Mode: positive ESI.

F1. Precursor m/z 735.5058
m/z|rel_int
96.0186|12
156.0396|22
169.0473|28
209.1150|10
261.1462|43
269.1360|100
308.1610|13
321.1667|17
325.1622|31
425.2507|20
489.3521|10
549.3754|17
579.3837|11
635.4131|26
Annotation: Unassigned. RT = 839 s

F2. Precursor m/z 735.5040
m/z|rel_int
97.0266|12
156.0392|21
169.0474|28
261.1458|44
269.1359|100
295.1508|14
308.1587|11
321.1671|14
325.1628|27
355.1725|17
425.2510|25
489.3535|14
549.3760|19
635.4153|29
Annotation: Unassigned. RT = 840 s

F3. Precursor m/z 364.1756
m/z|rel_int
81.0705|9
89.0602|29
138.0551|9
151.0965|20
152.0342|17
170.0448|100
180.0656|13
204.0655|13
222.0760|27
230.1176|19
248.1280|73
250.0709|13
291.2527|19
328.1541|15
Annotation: Likely formula C19H25NO6 ([M+H]+, ion C19H26NO6+). RT = 842 s.
Fragment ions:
81.0705 = C6H9+
89.0602 = C4H9O2+
138.0551 = C7H8NO2+
151.0965 = C6H15O4+
152.0342 = C7H6NO3+
170.0448 = C7H8NO4+
180.0656 = C9H10NO3+
204.0655 = C11H10NO3+
222.0760 = C11H12NO4+
230.1176 = C14H16NO2+
248.1280 = C14H18NO3+
250.0709 = C12H12NO5+
328.1541 = C19H22NO4+ loss of 2 H2O

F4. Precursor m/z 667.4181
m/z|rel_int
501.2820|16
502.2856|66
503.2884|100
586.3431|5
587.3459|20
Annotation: Unassigned. RT = 843 s

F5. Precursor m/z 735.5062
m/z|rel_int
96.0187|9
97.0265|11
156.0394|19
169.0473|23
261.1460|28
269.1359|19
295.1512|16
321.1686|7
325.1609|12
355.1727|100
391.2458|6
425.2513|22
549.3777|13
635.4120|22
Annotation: No confident match or formula. RT = 849 s

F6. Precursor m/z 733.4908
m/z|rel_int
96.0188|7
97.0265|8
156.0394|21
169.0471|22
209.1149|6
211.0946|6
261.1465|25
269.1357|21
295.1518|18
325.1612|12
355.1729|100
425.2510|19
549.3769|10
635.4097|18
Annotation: No confident match or formula. RT = 849 s

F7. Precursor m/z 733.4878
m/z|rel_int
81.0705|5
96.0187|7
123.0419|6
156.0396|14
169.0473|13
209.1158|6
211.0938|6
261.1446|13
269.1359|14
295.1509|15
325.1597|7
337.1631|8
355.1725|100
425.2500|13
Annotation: Unknown. RT = 852 s

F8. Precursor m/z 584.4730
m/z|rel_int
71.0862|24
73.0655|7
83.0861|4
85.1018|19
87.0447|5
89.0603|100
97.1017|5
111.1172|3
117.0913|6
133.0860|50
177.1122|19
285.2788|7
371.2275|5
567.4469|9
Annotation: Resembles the [M+NH4]+ spectrum of Polidocanol (CCCCCCCCCCCCOCCOCCOCCOCCOCCOCCOCCOCCOCCO, m/z 600.4681); the precursor differs by -O. (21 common, 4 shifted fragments) That gives C30H62O9 ([M+NH4]+). Suggests one oxygen fewer (a deoxy form). The link is tentative. RT = 856 s.
Fragment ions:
71.0862 = C5H11+
73.0655 = C4H9O+
83.0861 = C6H11+
85.1018 = C6H13+
87.0447 = C4H7O2+
89.0603 = C4H9O2+
97.1017 = C7H13+
111.1172 = C8H15+
117.0913 = C6H13O2+
133.0860 = C6H13O3+
177.1122 = C8H17O4+
285.2788 = C18H37O2+
371.2275 = C16H35O9+
567.4469 = C30H63O9+ loss of NH3

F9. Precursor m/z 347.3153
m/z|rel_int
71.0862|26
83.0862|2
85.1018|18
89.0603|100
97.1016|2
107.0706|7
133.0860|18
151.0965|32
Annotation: Ion formula C20H43O4+; adduct and structure open. Class: Organooxygen compounds. RT = 863 s.
Fragment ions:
71.0862 = C5H11+
85.1018 = C6H13+
107.0706 = C4H11O3+
151.0965 = C6H15O4+

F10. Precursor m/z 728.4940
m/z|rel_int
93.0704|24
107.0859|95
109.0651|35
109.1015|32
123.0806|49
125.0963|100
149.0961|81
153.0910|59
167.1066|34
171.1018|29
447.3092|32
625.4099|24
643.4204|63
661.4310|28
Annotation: Likely formula C39H66O11 ([M+NH4]+, ion C39H70NO11+). RT = 866 s.
Candidates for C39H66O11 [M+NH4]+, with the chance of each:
0.05 O-Demethylabierixin, CC(=CC(C)C(=O)O)CCC(O)CC1CC(O)C(C)C2(O1)OC(C)(C1CCC(C)(C3OC(C4OC(O)(CO)C(C)CC4C)CC3C)O1)CC2C
0.04 C=CCOC(=O)C(C)C(OC)C(C)C1OC2(CCC(C)(C3CCC(CC)(C4OC(C5OC(O)(CO)C(C)CC5C)CC4C)O3)O2)CC(O)C1C
0.03 CC1CC(C)C(O)(CO)OC1C1CC(C)C(C2(C)CCC(C3(C)CC(C)C4(OC(CC5CCC(C)C(C(C)C(=O)O)O5)CC(O)C4C)O3)O2)O1 (in silico)
0.88 none of these
Fragment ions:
93.0704 = C7H9+
107.0859 = C8H11+
109.0651 = C7H9O+
109.1015 = C8H13+
123.0806 = C8H11O+
125.0963 = C8H13O+
149.0961 = C10H13O+
153.0910 = C9H13O2+
167.1066 = C10H15O2+
171.1018 = C9H15O3+
625.4099 = C38H57O7+
643.4204 = C38H59O8+ loss of CH11NO3
661.4310 = C38H61O9+ loss of CH9NO2

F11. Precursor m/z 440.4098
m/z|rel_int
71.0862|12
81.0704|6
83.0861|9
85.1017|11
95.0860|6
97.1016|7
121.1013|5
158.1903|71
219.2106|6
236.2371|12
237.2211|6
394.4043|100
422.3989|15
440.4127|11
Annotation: Likely formula C27H53NO3 ([M+H]+, ion C27H54NO3+). RT = 867 s.
Fragment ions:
71.0862 = C5H11+
81.0704 = C6H9+
83.0861 = C6H11+
85.1017 = C6H13+
95.0860 = C7H11+
97.1016 = C7H13+
121.1013 = C9H13+
158.1903 = C10H24N+
219.2106 = C16H27+
236.2371 = C16H30N+
237.2211 = C16H29O+
394.4043 = C26H52NO+ loss of CH2O2
422.3989 = C27H52NO2+ loss of H2O
440.4127 = precursor

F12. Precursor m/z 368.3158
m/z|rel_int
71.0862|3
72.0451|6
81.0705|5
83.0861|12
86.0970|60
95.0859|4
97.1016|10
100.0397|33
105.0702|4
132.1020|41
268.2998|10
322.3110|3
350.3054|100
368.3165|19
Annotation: Ion formula C22H42NO3+; adduct and structure open. RT = 868 s.
Fragment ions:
72.0451 = C3H6NO+
81.0705 = C6H9+
83.0861 = C6H11+
86.0970 = C5H12N+
95.0859 = C7H11+
97.1016 = C7H13+
100.0397 = C4H6NO2+
105.0702 = C8H9+
132.1020 = C6H14NO2+
268.2998 = C18H38N+
350.3054 = C22H40NO2+ loss of H2O
368.3165 = precursor

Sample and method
Organism: Streptomyces clavuligerus
Genotype: wild type
Strain: ATCC 27064
Study: Streptomyces clavuligerus Lab
Tags: Specialized metabolites
